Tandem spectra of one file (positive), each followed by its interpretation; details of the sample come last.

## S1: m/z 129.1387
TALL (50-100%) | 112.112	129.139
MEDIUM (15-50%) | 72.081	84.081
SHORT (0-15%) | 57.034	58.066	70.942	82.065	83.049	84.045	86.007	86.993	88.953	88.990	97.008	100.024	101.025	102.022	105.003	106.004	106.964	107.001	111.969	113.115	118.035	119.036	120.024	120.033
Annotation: Ion formula C7H17N2+; adduct and structure open. Possibly formed in the source. RT = 0.2 min.
Peak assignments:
- 58.066 = C3H8N+ (C4H9N lost)
- 72.081 = C4H10N+ (C3H7N lost)
- 84.081 = C5H10N+ (C2H7N lost)
- 112.112 = C7H14N+ (NH3 lost)
- 129.139 = precursor

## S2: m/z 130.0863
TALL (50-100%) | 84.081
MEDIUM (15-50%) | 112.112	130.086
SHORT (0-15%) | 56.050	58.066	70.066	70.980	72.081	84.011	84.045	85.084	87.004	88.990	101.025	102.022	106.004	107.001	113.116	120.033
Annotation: Ion C6H12NO2+, likely [M+H]+ of C6H11NO2; structure open. Likely class: Carboxylic acids and derivatives. RT = 0.2 min.
Possible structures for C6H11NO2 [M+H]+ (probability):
- Pipecolic acid, O=C(O)C1CCCCN1 0.12
- cycloleucine, NC1(C(=O)O)CCCC1 0.05
- 2-iminohexanoic acid, CCCCC(=N)C(=O)O 0.03
- not listed 0.80
Peak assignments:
- 72.081 = C4H10N+ (C2H2O2 lost)
- 84.045 = C4H6NO+ (C2H6O lost)
- 84.081 = C5H10N+ (CH2O2 lost)
- 130.086 = precursor

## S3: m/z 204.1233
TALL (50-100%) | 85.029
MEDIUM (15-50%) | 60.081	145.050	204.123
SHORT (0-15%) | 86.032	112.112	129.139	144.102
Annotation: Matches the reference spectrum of Acetylcarnitine. Formula C9H18NO4, ion [M]+, structure CC(=O)OC(CC(=O)O)C[N+](C)(C)C. Compound class: Lipids and lipid-like molecules / Fatty Acyls. RT = 0.3 min.
Peak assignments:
- 60.081 = C3H10N+ protonated trimethylamine
- 85.029 = C4H5O2+ acylcarnitine marker
- 144.102 = C7H14NO2+ (C2H4O2 lost)
- 145.050 = C6H9O4+ (piece *CC(CC(=O)O)OC(C)=O)
- 204.123 = precursor

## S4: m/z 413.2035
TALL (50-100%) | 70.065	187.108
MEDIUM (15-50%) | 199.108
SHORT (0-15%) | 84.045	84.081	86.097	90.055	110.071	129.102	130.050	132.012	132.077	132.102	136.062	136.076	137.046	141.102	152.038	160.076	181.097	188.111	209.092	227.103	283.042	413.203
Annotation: Ion C18H29N4O7+, likely [M+H]+ of C18H28N4O7; structure open. Likely class: Polypeptides. RT = 0.4 min.
Possible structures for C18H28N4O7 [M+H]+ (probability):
- CC(NC(=O)C1CCCN1C(=O)C(CCC(=O)O)NC(=O)C1CCCN1)C(=O)O (in silico) 0.20
- not listed 0.80
Peak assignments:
- 70.065 = C4H8N+
- 187.108 = C8H15N2O3+
- 199.108 = C9H15N2O3+
- 227.103 = C10H15N2O4+ (C8H14N2O3 lost)
- 413.203 = precursor

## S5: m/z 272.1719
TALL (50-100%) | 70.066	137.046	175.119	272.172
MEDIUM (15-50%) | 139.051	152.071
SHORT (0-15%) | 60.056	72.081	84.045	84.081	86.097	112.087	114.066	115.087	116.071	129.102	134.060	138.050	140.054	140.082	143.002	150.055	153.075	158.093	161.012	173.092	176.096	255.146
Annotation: Ion C11H22N5O3+, likely [M+H]+ of C11H21N5O3; structure open. Likely class: Carboxylic acids and derivatives. RT = 0.4 min.
Peak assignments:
- 70.066 = C4H8N+
- 72.081 = C4H10N+
- 84.045 = C4H6NO+ (C7H16N4O2 lost)
- 84.081 = C5H10N+ (C6H12N4O3 lost)
- 86.097 = C5H12N+ (C6H10N4O3 lost)
- 112.087 = C5H10N3+ (C6H12N2O3 lost)
- 114.066 = C4H8N3O+ (C7H14N2O2 lost)
- 115.087 = C5H11N2O+ (C6H11N3O2 lost)
- 116.071 = C5H10NO2+ (C6H12N4O lost)
- 129.102 = C6H13N2O+ (C5H9N3O2 lost)
- 134.060 = C8H8NO+ (C3H14N4O2 lost)
- 137.046 = C5H5N4O+ (C6H17NO2 lost)
- 140.082 = C6H10N3O+ (C5H12N2O2 lost)
- 150.055 = C8H8NO2+ (C3H14N4O lost)
- 152.071 = C8H10NO2+ (C3H12N4O lost)
- 158.093 = C6H12N3O2+ (C5H10N2O lost)
- 173.092 = C7H13N2O3+ (C4H9N3 lost)
- 175.119 = C6H15N4O2+ (C5H7NO lost)
- 255.146 = C11H19N4O3+ (NH3 lost)
- 272.172 = precursor

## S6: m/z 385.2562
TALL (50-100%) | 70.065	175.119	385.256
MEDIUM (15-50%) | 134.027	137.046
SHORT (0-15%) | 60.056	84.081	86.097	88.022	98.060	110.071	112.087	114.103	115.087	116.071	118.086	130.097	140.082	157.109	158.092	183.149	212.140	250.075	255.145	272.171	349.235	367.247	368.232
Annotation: [M+H]+ of C17H32N6O4: Ile-Pro-Arg, CCC(C)C(N)C(=O)N1CCCC1C(=O)NC(CCCN=C(N)N)C(=O)O, or an isomer much like it. Likely class: Polypeptides. RT = 0.4 min.
Possible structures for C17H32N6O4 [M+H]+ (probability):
- leucylprolylarginine, CC(C)CC(N)C(=O)N1CCCC1C(=O)NC(CCCN=C(N)N)C(=O)O 0.26
- Ile-Pro-Arg, CCC(C)C(N)C(=O)N1CCCC1C(=O)NC(CCCN=C(N)N)C(=O)O 0.16
- not listed 0.58
Peak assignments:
- 70.065 = C4H8N+
- 84.081 = C5H10N+
- 86.097 = C5H12N+
- 110.071 = C5H8N3+
- 112.087 = C5H10N3+
- 114.103 = C5H12N3+
- 115.087 = C5H11N2O+
- 116.071 = C5H10NO2+
- 118.086 = C5H12NO2+
- 130.097 = C5H12N3O+
- 137.046 = C5H5N4O+
- 140.082 = C6H10N3O+
- 157.109 = C6H13N4O+
- 158.092 = C6H12N3O2+
- 175.119 = C6H15N4O2+
- 183.149 = C10H19N2O+
- 212.140 = C10H18N3O2+ (C7H15N3O2 lost)
- 255.145 = C11H19N4O3+ (C6H14N2O lost)
- 272.171 = C11H22N5O3+ (C6H11NO lost)
- 349.235 = C17H29N6O2+ (2 H2O lost)
- 385.256 = precursor

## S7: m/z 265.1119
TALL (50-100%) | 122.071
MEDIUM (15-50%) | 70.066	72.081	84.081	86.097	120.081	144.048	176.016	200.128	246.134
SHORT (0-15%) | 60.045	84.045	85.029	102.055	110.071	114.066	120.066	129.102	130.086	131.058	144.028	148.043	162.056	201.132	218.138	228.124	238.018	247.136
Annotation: Ion formula C12H17N4OS+; adduct and structure open. RT = 0.4 min.
Peak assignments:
- 70.066 = C4H8N+ (C8H9N3OS lost)
- 72.081 = C4H10N+ (C8H7N3OS lost)
- 84.045 = C4H6NO+ (C8H11N3S lost)
- 84.081 = C5H10N+ (C7H7N3OS lost)
- 86.097 = C5H12N+ (C7H5N3OS lost)
- 110.071 = C5H8N3+ (C7H9NOS lost)
- 114.066 = C4H8N3O+ (C8H9NS lost)
- 120.081 = C8H10N+ (C4H7N3OS lost)
- 122.071 = C6H8N3+ (C6H9NOS lost)
- 129.102 = C6H13N2O+ (C6H4N2S lost)
- 144.048 = C6H10NOS+ (C6H7N3 lost)

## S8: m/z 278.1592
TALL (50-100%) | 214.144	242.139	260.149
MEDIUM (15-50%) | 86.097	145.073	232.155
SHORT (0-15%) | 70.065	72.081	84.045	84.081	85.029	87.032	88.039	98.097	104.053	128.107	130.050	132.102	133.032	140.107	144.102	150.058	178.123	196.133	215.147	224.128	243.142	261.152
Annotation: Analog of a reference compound (CC(C)CC(NC(C=O)C(O)C(O)C(O)CO)C(=O)O); mass difference -15.9949, -O. (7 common, 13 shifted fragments) Formula C12H23NO6, [M+H]+. Treat the relationship as a lead only. RT = 0.5 min.
Peak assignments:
- 84.045 = C4H6NO+ (C8H18O5 lost)
- 85.029 = C4H5O2+ (C8H19NO4 lost)
- 86.097 = C5H12N+ (C7H12O6 lost)
- 128.107 = C7H14NO+ (C5H10O5 lost)
- 130.050 = C5H8NO3+ (C7H16O3 lost)
- 132.102 = C6H14NO2+ (C6H10O4 lost)
- 140.107 = C8H14NO+ (C4H10O5 lost)
- 178.123 = C11H16NO+ (CH8O5 lost)
- 196.133 = C11H18NO2+ (CH6O4 lost)
- 214.144 = C11H20NO3+ (CH2O2 + H2O lost)
- 224.128 = C12H18NO3+ (3 H2O lost)
- 232.155 = C11H22NO4+ (CH2O2 lost)
- 242.139 = C12H20NO4+ (2 H2O lost)
- 260.149 = C12H22NO5+ (H2O lost)

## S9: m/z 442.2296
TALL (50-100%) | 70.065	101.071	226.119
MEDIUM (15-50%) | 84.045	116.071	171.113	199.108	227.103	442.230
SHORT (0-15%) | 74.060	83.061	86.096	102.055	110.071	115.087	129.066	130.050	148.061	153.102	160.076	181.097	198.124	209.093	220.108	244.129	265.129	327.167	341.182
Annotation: Ion C19H32N5O7+, likely [M+H]+ of C19H31N5O7; structure open. Likely class: Polypeptides. RT = 0.5 min.
Possible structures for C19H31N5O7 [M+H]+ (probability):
- CC(O)C(N)C(=O)N1CCCC1C(=O)NC(CCC(N)=O)C(=O)N1CCCC1C(=O)O (in silico) 0.20
- not listed 0.80
Peak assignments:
- 70.065 = C4H8N+
- 74.060 = C3H8NO+
- 84.045 = C4H6NO+
- 86.096 = C5H12N+
- 101.071 = C4H9N2O+
- 110.071 = C5H8N3+
- 115.087 = C5H11N2O+
- 116.071 = C5H10NO2+
- 129.066 = C5H9N2O2+
- 130.050 = C5H8NO3+
- 160.076 = C10H10NO+
- 171.113 = C8H15N2O2+
- 181.097 = C9H13N2O2+
- 198.124 = C9H16N3O2+
- 199.108 = C9H15N2O3+
- 209.093 = C10H13N2O3+
- 226.119 = C10H16N3O3+
- 227.103 = C10H15N2O4+
- 244.129 = C10H18N3O4+ (C9H14N2O3 lost)
- 327.167 = C14H23N4O5+ (C5H9NO2 lost)
- 341.182 = C15H25N4O5+ (C4H7NO2 lost)
- 442.230 = precursor

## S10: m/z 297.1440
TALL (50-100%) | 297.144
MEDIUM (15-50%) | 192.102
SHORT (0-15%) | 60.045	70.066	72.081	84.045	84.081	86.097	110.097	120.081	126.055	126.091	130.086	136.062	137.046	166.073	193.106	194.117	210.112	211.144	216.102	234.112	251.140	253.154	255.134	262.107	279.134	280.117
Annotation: Ion C14H21N2O5+, likely [M+H]+ of C14H20N2O5; structure open. Likely class: Carboxylic acids and derivatives. RT = 0.5 min.
Possible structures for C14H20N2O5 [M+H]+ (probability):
- CC(=O)NC(CCCCn1cc(O)c(=O)cc1C)C(=O)O (in silico) 0.10
- CC(=O)NC(CCCCn1ccc(=O)c(O)c1C)C(=O)O (in silico) 0.05
- CC(=O)NC(CCCCNCC(=O)c1ccco1)C(=O)O (in silico) 0.03
- not listed 0.82
Peak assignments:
- 70.066 = C4H8N+
- 72.081 = C4H10N+
- 84.081 = C5H10N+
- 86.097 = C5H12N+
- 120.081 = C8H10N+ (C6H11NO5 lost)
- 126.055 = C6H8NO2+ (C8H13NO3 lost)
- 126.091 = C7H12NO+ (C7H9NO4 lost)
- 130.086 = C6H12NO2+ (C8H9NO3 lost)
- 192.102 = C11H14NO2+ (C3H7NO3 lost)
- 194.117 = C11H16NO2+ (C3H5NO3 lost)
- 210.112 = C11H16NO3+ (C3H5NO2 lost)
- 234.112 = C13H16NO3+ (CH5NO2 lost)
- 253.154 = C13H21N2O3+ (CO2 lost)
- 255.134 = C12H19N2O4+ (C2H2O lost)
- 262.107 = C14H16NO4+ (H2O + NH3 lost)
- 279.134 = C14H19N2O4+ (H2O lost)
- 297.144 = precursor

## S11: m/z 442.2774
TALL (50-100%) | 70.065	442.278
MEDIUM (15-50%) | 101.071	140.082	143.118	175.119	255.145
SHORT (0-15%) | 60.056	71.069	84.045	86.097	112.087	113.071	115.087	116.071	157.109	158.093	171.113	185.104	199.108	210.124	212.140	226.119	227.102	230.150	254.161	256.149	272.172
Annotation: Level 3: related to the [M+H]+ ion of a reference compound, CCC(C)C(N)C(=O)N1CCCC1C(=O)NC(CCCN=C(N)N)C(=O)O, with +C2H3NO (+57.0215 Da). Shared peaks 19, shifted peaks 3. So [M+H]+ of C19H35N7O5. The scaffold is a hypothesis. RT = 0.5 min.
Peak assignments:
- 70.065 = C4H8N+
- 84.045 = C4H6NO+
- 86.097 = C5H12N+
- 112.087 = C5H10N3+
- 113.071 = C5H9N2O+
- 115.087 = C5H11N2O+
- 116.071 = C5H10NO2+
- 140.082 = C6H10N3O+
- 143.118 = C7H15N2O+
- 157.109 = C6H13N4O+
- 158.093 = C6H12N3O2+
- 175.119 = C6H15N4O2+
- 212.140 = C10H18N3O2+
- 226.119 = C10H16N3O3+
- 254.161 = C11H20N5O2+ (C8H16N2O3 lost)
- 255.145 = C11H19N4O3+ (C8H17N3O2 lost)
- 272.172 = C11H22N5O3+ (C8H14N2O2 lost)
- 442.278 = precursor

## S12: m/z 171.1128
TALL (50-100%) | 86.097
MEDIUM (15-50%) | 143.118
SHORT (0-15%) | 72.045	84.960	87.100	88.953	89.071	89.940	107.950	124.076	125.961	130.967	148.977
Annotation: Ion formula C8H15N2O2+; adduct and structure open. RT = 0.6 min.
Possible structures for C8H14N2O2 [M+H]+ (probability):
- 2-methyl-5-propan-2-yl-2,5-dihydropyrazine-3,6-diol, CC1N=C(O)C(C(C)C)N=C1O 0.12
- 3-(2-methylpropyl)piperazine-2,5-dione, CC(C)CC1NC(=O)CNC1=O 0.04
- not listed 0.84
Peak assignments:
- 86.097 = C5H12N+ (C3H3NO2 lost)
- 89.071 = C3H9N2O+ (C5H6O lost)
- 143.118 = C7H15N2O+ (CO lost)

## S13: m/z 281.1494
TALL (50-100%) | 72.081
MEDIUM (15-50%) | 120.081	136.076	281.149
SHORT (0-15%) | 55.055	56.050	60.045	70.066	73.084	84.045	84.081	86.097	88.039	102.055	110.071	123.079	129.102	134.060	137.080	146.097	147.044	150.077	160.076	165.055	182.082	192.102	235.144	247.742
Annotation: Ion C14H21N2O4+, likely [M+H]+ of C14H20N2O4; structure open. Likely class: Carboxylic acids and derivatives. RT = 0.6 min.
Possible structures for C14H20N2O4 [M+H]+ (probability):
- Val-Tyr, CC(C)C(N)C(=O)NC(Cc1ccc(O)cc1)C(=O)O 0.17
- Tyrosyl-Valine, CC(C)C(NC(=O)C(N)Cc1ccc(O)cc1)C(=O)O 0.04
- not listed 0.79
Peak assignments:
- 55.055 = C4H7+
- 70.066 = C4H8N+
- 72.081 = C4H10N+
- 84.081 = C5H10N+ (C9H11NO4 lost)
- 86.097 = C5H12N+ (C9H9NO4 lost)
- 120.081 = C8H10N+ (C6H11NO4 lost)
- 129.102 = C6H13N2O+ (C8H8O3 lost)
- 136.076 = C8H10NO+ (C6H11NO3 lost)
- 146.097 = C10H12N+ (C4H9NO4 lost)
- 160.076 = C10H10NO+ (C4H11NO3 lost)
- 165.055 = C9H9O3+ (C5H12N2O lost)
- 182.082 = C9H12NO3+ (C5H9NO lost)
- 192.102 = C11H14NO2+ (C3H7NO2 lost)
- 235.144 = C13H19N2O2+ (CH2O2 lost)
- 281.149 = precursor

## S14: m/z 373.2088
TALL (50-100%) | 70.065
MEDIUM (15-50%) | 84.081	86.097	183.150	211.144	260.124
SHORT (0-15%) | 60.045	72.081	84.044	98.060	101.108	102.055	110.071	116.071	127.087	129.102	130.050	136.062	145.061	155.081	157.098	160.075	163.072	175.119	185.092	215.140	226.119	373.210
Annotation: Ion C16H29N4O6+, likely [M+H]+ of C16H28N4O6; structure open. Likely class: Polypeptides. RT = 0.6 min.
Possible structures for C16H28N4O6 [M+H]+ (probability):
- CCC(C)C(NC(=O)C1CCCN1)C(=O)NCC(=O)NC(CO)C(=O)O (in silico) 0.11
- CC(C)CC(NC(=O)C1CCCN1)C(=O)NCC(=O)NC(CO)C(=O)O (in silico) 0.03
- not listed 0.86
Peak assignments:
- 60.045 = C2H6NO+
- 70.065 = C4H8N+
- 72.081 = C4H10N+
- 84.044 = C4H6NO+
- 84.081 = C5H10N+
- 86.097 = C5H12N+
- 116.071 = C5H10NO2+
- 129.102 = C6H13N2O+
- 145.061 = C5H9N2O3+
- 157.098 = C7H13N2O2+
- 163.072 = C5H11N2O4+
- 183.150 = C10H19N2O+ (C6H10N2O5 lost)
- 185.092 = C8H13N2O3+ (C8H16N2O3 lost)
- 211.144 = C11H19N2O2+ (C5H10N2O4 lost)
- 260.124 = C10H18N3O5+ (C6H11NO lost)
- 373.210 = precursor

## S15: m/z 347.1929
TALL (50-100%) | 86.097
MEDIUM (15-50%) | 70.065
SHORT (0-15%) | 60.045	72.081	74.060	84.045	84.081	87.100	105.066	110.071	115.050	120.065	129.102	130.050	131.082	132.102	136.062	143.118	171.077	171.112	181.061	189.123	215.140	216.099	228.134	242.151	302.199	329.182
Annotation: Ion C14H27N4O6+, likely [M+H]+ of C14H26N4O6; structure open. RT = 0.6 min.
Peak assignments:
- 60.045 = C2H6NO+
- 70.065 = C4H8N+
- 72.081 = C4H10N+
- 84.045 = C4H6NO+
- 84.081 = C5H10N+
- 86.097 = C5H12N+
- 105.066 = C3H9N2O2+
- 129.102 = C6H13N2O+
- 216.099 = C8H14N3O4+ (C6H13NO2 lost)

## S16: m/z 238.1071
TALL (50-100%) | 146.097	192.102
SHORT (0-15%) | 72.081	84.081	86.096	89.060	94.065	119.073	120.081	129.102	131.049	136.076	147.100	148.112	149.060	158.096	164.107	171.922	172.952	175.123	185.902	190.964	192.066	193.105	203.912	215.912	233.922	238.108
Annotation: Ion C12H16NO4+, likely [M+H]+ of C12H15NO4; structure open. Likely class: Carboxylic acids and derivatives. RT = 0.6 min.
Possible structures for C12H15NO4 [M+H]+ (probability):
- 1-carboxyethylphenylalanine, CC(NC(Cc1ccccc1)C(=O)O)C(=O)O 0.30
- not listed 0.70
Peak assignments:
- 72.081 = C4H10N+ (C8H6O4 lost)
- 84.081 = C5H10N+ (C7H6O4 lost)
- 86.096 = C5H12N+ (C7H4O4 lost)
- 120.081 = C8H10N+ (C4H6O4 lost)
- 146.097 = C10H12N+ (C2H4O4 lost)
- 148.112 = C10H14N+ (C2H2O4 lost)
- 192.102 = C11H14NO2+ (CH2O2 lost)
- 238.108 = precursor

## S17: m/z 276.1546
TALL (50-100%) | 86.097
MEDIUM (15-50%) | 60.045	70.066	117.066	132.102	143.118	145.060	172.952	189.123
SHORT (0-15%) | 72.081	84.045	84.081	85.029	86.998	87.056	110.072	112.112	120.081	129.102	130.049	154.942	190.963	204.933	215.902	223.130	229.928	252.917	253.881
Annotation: Ion C11H22N3O5+, likely [M+H]+ of C11H21N3O5; structure open. Likely class: Carboxylic acids and derivatives. RT = 0.7 min.
Possible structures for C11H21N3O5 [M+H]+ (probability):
- Ser-Gly-Leu, CC(C)CC(NC(=O)CNC(=O)C(N)CO)C(=O)O 0.45
- Ser-Gly-Ile, CCC(C)C(NC(=O)CNC(=O)C(N)CO)C(=O)O 0.05
- not listed 0.50
Peak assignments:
- 60.045 = C2H6NO+
- 70.066 = C4H8N+
- 72.081 = C4H10N+
- 84.045 = C4H6NO+ (C7H16N2O4 lost)
- 84.081 = C5H10N+ (C6H12N2O5 lost)
- 85.029 = C4H5O2+ (C7H17N3O3 lost)
- 86.097 = C5H12N+ (C6H10N2O5 lost)
- 110.072 = C5H8N3+ (C6H14O5 lost)
- 112.112 = C7H14N+ (C4H8N2O5 lost)
- 117.066 = C4H9N2O2+ (C7H13NO3 lost)
- 120.081 = C8H10N+ (C3H12N2O5 lost)
- 129.102 = C6H13N2O+ (C5H9NO4 lost)
- 130.049 = C5H8NO3+ (C6H14N2O2 lost)
- 132.102 = C6H14NO2+ (C5H8N2O3 lost)
- 143.118 = C7H15N2O+ (C4H7NO4 lost)
- 145.060 = C5H9N2O3+ (C6H13NO2 lost)
- 189.123 = C8H17N2O3+ (C3H5NO2 lost)
- 223.130 = C8H19N2O5+ (C3H3N lost)

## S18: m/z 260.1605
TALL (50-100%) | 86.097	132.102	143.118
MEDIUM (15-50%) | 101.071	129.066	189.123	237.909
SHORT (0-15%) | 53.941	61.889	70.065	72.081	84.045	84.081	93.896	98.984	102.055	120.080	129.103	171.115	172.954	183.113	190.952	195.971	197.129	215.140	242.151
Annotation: Ion C11H22N3O4+, likely [M+H]+ of C11H21N3O4; structure open. Likely class: Polypeptides. RT = 0.7 min.
Possible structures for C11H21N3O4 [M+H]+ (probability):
- Ala-Gly-Leu, CC(C)CC(NC(=O)CNC(=O)C(C)N)C(=O)O 0.45
- Ala-Gly-Ile, CCC(C)C(NC(=O)CNC(=O)C(C)N)C(=O)O 0.07
- not listed 0.48
Peak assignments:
- 72.081 = C4H10N+ (C7H12N2O4 lost)
- 84.045 = C4H6NO+ (C7H16N2O3 lost)
- 84.081 = C5H10N+ (C6H12N2O4 lost)
- 86.097 = C5H12N+ (C6H10N2O4 lost)
- 101.071 = C4H9N2O+ (C7H13NO3 lost)
- 102.055 = C4H8NO2+ (C7H14N2O2 lost)
- 129.066 = C5H9N2O2+ (C6H13NO2 lost)
- 129.103 = C6H13N2O+ (C5H9NO3 lost)
- 132.102 = C6H14NO2+ (C5H8N2O2 lost)
- 143.118 = C7H15N2O+ (C4H7NO3 lost)
- 189.123 = C8H17N2O3+ (C3H5NO lost)
- 215.140 = C10H19N2O3+ (CH3NO lost)

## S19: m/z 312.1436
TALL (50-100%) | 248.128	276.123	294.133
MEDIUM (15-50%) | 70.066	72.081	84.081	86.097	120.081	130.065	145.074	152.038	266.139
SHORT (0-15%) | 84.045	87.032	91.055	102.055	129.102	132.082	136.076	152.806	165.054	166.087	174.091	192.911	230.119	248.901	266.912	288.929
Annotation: Best formula C15H21NO6 as [M+H]+; not identified further. RT = 0.7 min.
Peak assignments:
- 70.066 = C4H8N+
- 72.081 = C4H10N+
- 84.045 = C4H6NO+
- 84.081 = C5H10N+
- 86.097 = C5H12N+
- 91.055 = C7H7+
- 102.055 = C4H8NO2+
- 120.081 = C8H10N+ (C7H12O6 lost)
- 130.065 = C9H8N+ (C6H14O6 lost)
- 132.082 = C9H10N+ (C6H12O6 lost)
- 136.076 = C8H10NO+ (C7H12O5 lost)
- 165.054 = C9H9O3+ (C6H13NO3 lost)
- 166.087 = C9H12NO2+ (C6H10O4 lost)
- 174.091 = C11H12NO+ (C4H10O5 lost)
- 230.119 = C14H16NO2+ (CH6O4 lost)
- 248.128 = C14H18NO3+ (CH2O2 + H2O lost)
- 266.139 = C14H20NO4+ (CH2O2 lost)
- 276.123 = C15H18NO4+ (2 H2O lost)
- 294.133 = C15H20NO5+ (H2O lost)

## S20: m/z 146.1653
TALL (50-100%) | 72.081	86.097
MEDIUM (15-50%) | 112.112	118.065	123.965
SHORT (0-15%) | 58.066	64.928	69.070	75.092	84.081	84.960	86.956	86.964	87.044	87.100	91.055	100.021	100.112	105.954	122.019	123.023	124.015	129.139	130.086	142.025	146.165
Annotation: Ion C7H20N3+, likely [M+H]+ of C7H19N3; structure open. Likely class: Organonitrogen compounds. RT = 0.9 min.
Peak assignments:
- 72.081 = C4H10N+ (C3H10N2 lost)
- 86.097 = C5H12N+ (C2H8N2 lost)
- 129.139 = C7H17N2+ (NH3 lost)
- 146.165 = precursor

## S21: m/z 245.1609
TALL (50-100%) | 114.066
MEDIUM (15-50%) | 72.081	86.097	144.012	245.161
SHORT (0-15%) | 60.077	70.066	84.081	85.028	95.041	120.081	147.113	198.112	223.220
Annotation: Ion C10H21N4O3+, likely [M+H]+ of C10H20N4O3; structure open. Likely class: Carboxylic acids and derivatives. RT = 1.0 min.
Possible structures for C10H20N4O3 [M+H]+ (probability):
- CCC(C)C(NC(=O)CN(C)C(=N)N)C(=O)O 0.10
- CC(C)CC(NC(=O)CN(C)C(=N)N)C(=O)O 0.10
- not listed 0.80
Peak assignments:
- 70.066 = C4H8N+ (C6H13N3O3 lost)
- 72.081 = C4H10N+ (C6H11N3O3 lost)
- 84.081 = C5H10N+ (C5H11N3O3 lost)
- 85.028 = C4H5O2+ (C6H16N4O lost)
- 86.097 = C5H12N+ (C5H9N3O3 lost)
- 114.066 = C4H8N3O+ (C6H13NO2 lost)
- 147.113 = C6H15N2O2+ (C4H6N2O lost)
- 245.161 = precursor

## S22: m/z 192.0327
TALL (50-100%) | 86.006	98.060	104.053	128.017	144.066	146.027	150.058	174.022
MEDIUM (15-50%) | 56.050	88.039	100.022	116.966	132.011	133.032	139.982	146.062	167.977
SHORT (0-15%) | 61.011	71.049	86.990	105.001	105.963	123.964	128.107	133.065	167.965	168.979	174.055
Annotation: Best ion formula, uncertain: C6H10NO4S+. Likely class: Carboxylic acids and derivatives. RT = 1.0 min.
Peak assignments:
- 56.050 = C3H6N+ (C3H4O4S lost)
- 61.011 = C2H5S+ (C4H5NO4 lost)
- 71.049 = C4H7O+ (C2H3NO3S lost)
- 86.006 = C3H4NS+ (C3H6O4 lost)
- 86.990 = C3H3OS+ (C3H7NO3 lost)
- 88.039 = C3H6NO2+ (C3H4O2S lost)
- 98.060 = C5H8NO+ (CH2O3S lost)
- 100.022 = C4H6NS+ (C2H4O4 lost)
- 104.053 = C4H10NS+ (C2O4 lost)
- 105.001 = C3H5O2S+ (C3H5NO2 lost)
- 128.017 = C5H6NOS+ (CH2O2 + H2O lost)
- 132.011 = C4H6NO2S+ (C2H4O2 lost)
- 133.032 = C5H9O2S+ (CHNO2 lost)
- 144.066 = C6H10NO3+ (OS lost)
- 146.027 = C5H8NO2S+ (CH2O2 lost)
- 174.022 = C6H8NO3S+ (H2O lost)
